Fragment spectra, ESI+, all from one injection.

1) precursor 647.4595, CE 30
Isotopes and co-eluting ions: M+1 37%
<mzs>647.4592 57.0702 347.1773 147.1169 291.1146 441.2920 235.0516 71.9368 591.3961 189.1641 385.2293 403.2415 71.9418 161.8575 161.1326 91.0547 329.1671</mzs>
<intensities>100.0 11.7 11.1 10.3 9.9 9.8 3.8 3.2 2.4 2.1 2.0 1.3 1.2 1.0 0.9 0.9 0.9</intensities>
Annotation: Likely formula C42H63O3P ([M+H]+, ion C42H64O3P+). Class: Benzene and substituted derivatives. Retention time: 0.9 min.
Ranked candidates for C42H63O3P [M+H]+: Irgafos 168, CC(C)(C)c1ccc(OP(Oc2ccc(C(C)(C)C)cc2C(C)(C)C)Oc2ccc(C(C)(C)C)cc2C(C)(C)C)c(C(C)(C)C)c1 (0.30) | tris(3,5-ditert-butylphenyl) phosphite, CC(C)(C)c1cc(OP(Oc2cc(C(C)(C)C)cc(C(C)(C)C)c2)Oc2cc(C(C)(C)C)cc(C(C)(C)C)c2)cc(C(C)(C)C)c1 (0.07) | other (0.63)

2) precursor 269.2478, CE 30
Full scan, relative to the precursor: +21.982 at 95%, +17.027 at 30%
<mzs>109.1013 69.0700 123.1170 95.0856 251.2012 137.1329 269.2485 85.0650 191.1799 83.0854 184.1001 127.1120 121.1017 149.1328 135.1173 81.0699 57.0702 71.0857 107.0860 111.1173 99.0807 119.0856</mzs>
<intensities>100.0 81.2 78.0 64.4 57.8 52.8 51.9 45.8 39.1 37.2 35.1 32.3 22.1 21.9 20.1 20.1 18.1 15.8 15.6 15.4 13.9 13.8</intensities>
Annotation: Likely formula C17H32O2 ([M+H]+, ion C17H33O2+). Retention time: 0.9 min.
Ranked candidates for C17H32O2 [M+H]+: CC(O)CC1C(C)(O)CCC2C(C)(C)CCCC21C (0.16) | other (0.84)

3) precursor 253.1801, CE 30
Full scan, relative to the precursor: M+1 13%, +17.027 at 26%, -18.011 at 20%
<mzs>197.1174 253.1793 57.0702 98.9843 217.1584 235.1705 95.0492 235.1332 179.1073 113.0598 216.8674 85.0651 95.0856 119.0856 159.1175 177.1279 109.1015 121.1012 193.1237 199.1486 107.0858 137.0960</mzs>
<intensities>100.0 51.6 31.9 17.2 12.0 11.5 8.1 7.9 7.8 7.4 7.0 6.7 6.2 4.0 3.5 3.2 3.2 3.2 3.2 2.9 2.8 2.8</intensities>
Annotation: Composition C15H25O3+; not identified further. Retention time: 0.9 min.

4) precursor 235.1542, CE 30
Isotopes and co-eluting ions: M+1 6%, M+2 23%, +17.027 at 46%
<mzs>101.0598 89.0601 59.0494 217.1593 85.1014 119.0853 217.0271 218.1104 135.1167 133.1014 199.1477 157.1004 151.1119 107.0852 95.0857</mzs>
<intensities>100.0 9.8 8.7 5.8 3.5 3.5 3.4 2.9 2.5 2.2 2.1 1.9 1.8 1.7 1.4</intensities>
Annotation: Likely formula C11H22O5 ([M+H]+, ion C11H23O5+). Retention time: 1.0 min.

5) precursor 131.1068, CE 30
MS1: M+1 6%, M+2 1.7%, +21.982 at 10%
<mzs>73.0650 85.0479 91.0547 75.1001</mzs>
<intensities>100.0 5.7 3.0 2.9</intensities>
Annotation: Composition C7H15O2+; not identified further. Retention time: 1.0 min.

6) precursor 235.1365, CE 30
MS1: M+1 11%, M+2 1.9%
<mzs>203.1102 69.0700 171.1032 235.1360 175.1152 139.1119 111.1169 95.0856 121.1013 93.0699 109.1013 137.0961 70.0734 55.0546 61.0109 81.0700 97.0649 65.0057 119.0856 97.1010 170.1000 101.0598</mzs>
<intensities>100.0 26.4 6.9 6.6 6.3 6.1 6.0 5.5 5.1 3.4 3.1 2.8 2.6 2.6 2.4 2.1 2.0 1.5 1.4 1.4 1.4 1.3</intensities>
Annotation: Likely formula C11H22O3S ([M+H]+, ion C11H23O3S+). Retention time: 1.1 min.
Ranked candidates for C11H22O3S [M+H]+: COC(=O)CCCCCCCC[S+](C)[O-] (in silico) (0.19) | other (0.81)

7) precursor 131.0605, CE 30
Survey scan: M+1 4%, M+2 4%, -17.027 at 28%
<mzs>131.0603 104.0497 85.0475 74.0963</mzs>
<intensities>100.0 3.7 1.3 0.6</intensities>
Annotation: Composition C8H7N2+; not identified further. Possibly formed in the source. Retention time: 1.1 min.

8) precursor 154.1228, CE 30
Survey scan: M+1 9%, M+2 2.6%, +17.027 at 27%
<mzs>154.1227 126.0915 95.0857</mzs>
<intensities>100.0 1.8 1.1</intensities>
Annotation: Composition C9H16NO+; not identified further. Retention time: 1.2 min.

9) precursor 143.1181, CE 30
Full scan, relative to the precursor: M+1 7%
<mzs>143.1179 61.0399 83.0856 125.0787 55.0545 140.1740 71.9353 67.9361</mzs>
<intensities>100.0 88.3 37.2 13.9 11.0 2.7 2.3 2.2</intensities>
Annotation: Likely formula C7H14N2O ([M+H]+, ion C7H15N2O+). Retention time: 1.3 min.
Ranked candidates for C7H14N2O [M+H]+: cyclohexylurea, NC(=O)NC1CCCCC1 (0.38) | other (0.62)

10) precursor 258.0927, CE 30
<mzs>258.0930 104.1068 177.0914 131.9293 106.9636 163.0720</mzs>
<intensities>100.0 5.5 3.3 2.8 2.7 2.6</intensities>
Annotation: Composition C10H21KNO2S+; not identified further. Another ion of the same compound would help confirm this. Retention time: 1.5 min.

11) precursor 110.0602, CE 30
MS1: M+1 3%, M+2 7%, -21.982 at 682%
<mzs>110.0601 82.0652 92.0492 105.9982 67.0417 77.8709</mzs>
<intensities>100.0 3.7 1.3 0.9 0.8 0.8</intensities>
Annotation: Composition C6H8NO+; not identified further. Retention time: 1.5 min.
Ranked candidates for C6H7NO [M+H]+: 6-Methyl-3-hydroxypyridine, Cc1ccc(O)cn1 (0.14) | Cn1cccc1C=O (0.07) | 3-Hydroxy-2-methylpyridine, Cc1ncccc1O (0.04) | other (0.75)

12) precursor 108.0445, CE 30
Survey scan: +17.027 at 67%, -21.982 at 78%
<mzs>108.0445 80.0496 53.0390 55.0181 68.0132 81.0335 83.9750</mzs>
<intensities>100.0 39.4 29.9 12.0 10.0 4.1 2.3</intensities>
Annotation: Ion formula probably C6H6NO+. Retention time: 1.6 min.

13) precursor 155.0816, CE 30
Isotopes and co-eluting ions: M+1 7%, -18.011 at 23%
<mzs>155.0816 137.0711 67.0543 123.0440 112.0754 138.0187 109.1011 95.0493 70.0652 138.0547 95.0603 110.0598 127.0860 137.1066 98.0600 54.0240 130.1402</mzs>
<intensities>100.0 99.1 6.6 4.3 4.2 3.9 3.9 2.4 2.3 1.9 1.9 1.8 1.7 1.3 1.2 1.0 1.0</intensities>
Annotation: Likely formula C7H10N2O2 ([M+H]+, ion C7H11N2O2+). Retention time: 1.7 min.

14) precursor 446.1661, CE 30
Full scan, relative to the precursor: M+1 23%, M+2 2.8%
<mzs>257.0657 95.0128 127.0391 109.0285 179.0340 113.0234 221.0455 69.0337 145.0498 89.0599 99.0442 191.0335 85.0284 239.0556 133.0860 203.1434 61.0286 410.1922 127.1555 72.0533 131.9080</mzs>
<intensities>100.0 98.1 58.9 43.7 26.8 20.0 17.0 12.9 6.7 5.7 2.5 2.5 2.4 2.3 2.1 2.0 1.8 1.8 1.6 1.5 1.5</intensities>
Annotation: Likely formula C19H24O11 ([M+NH4]+, ion C19H28NO11+). Retention time: 1.8 min.

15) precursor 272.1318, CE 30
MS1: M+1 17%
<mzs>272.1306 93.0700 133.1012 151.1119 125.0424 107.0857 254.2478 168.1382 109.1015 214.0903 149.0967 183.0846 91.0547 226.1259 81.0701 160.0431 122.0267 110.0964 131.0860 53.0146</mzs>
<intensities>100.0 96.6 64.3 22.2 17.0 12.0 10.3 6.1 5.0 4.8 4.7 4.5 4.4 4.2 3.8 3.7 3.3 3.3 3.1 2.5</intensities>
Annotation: Ion formula probably C13H22NO3S+. Retention time: 1.8 min.

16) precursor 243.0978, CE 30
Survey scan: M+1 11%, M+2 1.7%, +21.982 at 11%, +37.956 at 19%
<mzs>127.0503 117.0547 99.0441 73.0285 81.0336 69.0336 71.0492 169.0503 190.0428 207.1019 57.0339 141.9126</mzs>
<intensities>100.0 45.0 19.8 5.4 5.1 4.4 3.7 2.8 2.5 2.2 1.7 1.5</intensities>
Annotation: Thymidine, C10H14N2O5, [M+H]+, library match (level 2). SMILES Cc1cn(C2CC(O)C(CO)O2)c(=O)nc1O. (Nucleosides, nucleotides, and analogues / Pyrimidine nucleosides). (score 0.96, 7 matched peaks). Retention time: 2.3 min.

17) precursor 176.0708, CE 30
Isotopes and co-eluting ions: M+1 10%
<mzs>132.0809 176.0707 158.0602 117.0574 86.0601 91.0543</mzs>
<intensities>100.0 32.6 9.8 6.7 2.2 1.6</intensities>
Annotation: Composition C10H10NO2+; not identified further. Class: Indoles and derivatives. Retention time: 2.4 min.

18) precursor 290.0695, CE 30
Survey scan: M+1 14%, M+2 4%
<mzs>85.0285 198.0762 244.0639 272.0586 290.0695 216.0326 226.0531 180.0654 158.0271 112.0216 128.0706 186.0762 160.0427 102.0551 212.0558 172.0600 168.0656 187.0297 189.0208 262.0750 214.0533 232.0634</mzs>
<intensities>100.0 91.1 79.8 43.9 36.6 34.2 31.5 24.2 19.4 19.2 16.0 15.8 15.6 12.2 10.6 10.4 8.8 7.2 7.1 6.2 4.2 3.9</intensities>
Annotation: Likely formula C11H15NO6S ([M+H]+, ion C11H16NO6S+). Class: Carboxylic acids and derivatives. Retention time: 2.4 min.

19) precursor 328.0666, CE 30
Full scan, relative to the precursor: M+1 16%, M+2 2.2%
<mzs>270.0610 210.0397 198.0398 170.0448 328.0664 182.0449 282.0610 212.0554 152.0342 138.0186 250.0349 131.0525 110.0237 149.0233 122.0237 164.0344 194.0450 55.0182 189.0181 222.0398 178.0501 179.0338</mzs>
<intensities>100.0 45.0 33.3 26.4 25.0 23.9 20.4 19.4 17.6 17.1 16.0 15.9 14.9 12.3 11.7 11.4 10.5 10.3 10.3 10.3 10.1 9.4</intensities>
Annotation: Composition C13H14NO9+; not identified further. Retention time: 2.4 min.

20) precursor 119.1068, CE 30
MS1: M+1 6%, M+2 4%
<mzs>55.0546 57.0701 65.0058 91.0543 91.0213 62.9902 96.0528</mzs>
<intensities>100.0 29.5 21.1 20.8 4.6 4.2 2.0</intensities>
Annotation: Likely formula C6H14O2 ([M+H]+, ion C6H15O2+). Retention time: 2.5 min.
Ranked candidates for C6H14O2 [M+H]+: 1,6-hexanediol, OCCCCCCO (0.35) | 4-Methyl-1,2-dihydroxypentane, CC(C)CC(O)CO (0.07) | 1,2-Hexanediol, CCCCC(O)CO (0.05) | other (0.53)

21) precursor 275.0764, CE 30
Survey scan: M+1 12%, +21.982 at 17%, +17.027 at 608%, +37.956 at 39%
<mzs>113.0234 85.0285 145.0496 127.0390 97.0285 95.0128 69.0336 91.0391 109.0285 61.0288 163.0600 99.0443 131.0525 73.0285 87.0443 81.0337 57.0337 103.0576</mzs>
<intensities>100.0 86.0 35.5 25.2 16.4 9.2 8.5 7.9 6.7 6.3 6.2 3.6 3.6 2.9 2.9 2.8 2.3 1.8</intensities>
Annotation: Likely formula C11H14O8 ([M+H]+, ion C11H15O8+). Class: Organooxygen compounds. Retention time: 2.5 min.
Ranked candidates for C11H14O8 [M+H]+: Erigeroside, O=c1ccocc1OC1OC(CO)C(O)C(O)C1O (0.22) | O=C(OC1OC(CO)C(O)C(O)C1O)c1ccco1 (in silico) (0.13) | other (0.65)

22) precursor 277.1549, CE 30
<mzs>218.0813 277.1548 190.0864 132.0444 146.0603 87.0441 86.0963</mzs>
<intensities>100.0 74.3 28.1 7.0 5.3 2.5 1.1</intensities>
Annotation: Likely formula C15H21N2O3 ([M]+, ion C15H21N2O3+). Retention time: 2.8 min.
Ranked candidates for C15H21N2O3 [M]+: C[N+](C)(C)CCOC(=O)CC1C(=O)Nc2ccccc21 (in silico) (0.13) | other (0.87)

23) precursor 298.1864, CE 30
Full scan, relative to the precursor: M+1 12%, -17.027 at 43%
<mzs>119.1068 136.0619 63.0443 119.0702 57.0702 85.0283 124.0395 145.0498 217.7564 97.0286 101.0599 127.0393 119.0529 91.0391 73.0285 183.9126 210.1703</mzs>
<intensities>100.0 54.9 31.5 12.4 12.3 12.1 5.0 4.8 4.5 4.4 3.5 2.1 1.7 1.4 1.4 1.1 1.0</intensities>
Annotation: Likely formula C12H24O7 ([M+NH4]+, ion C12H28NO7+). Retention time: 2.9 min.
Ranked candidates for C12H24O7 [M+NH4]+: 2-(2-butoxyethoxy)-6-(hydroxymethyl)oxane-3,4,5-triol, CCCCOCCOC1OC(CO)C(O)C(O)C1O (in silico) (0.20) | other (0.80)

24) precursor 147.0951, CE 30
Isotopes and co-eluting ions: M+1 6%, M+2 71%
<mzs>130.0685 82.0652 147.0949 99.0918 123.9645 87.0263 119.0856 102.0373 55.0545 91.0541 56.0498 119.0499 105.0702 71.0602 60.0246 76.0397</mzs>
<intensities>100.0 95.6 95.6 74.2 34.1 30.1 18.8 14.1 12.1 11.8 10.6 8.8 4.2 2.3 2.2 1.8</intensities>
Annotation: Likely formula C6H14N2S ([M+H]+, ion C6H15N2S+). Retention time: 2.9 min.
Ranked candidates for C6H14N2S [M+H]+: 5-methylsulfanylpentanimidamide, CSCCCCC(=N)N (0.16) | 4-methylsulfanylpiperidin-1-amine, CSC1CCN(N)CC1 (0.04) | other (0.80)

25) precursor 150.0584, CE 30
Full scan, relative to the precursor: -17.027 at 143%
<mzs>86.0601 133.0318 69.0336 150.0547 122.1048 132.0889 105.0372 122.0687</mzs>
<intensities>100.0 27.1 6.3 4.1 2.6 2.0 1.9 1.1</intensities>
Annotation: Likely formula C5H11NO2S ([M+H]+, ion C5H12NO2S+). Retention time: 3.4 min.
Ranked candidates for C5H11NO2S [M+H]+: 4-methylsulfinylbutanamide, CS(=O)CCCC(N)=O (0.11) | other (0.89)

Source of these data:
Sample origin: Arabidopsis thaliana
MS platform: Thermo Q Exactive HF hybrid Orbitrap
Material: plant tissue
Method: HILIC amide, positive mode
Data set: Arabidopsis Nit1 knockout metabolomics
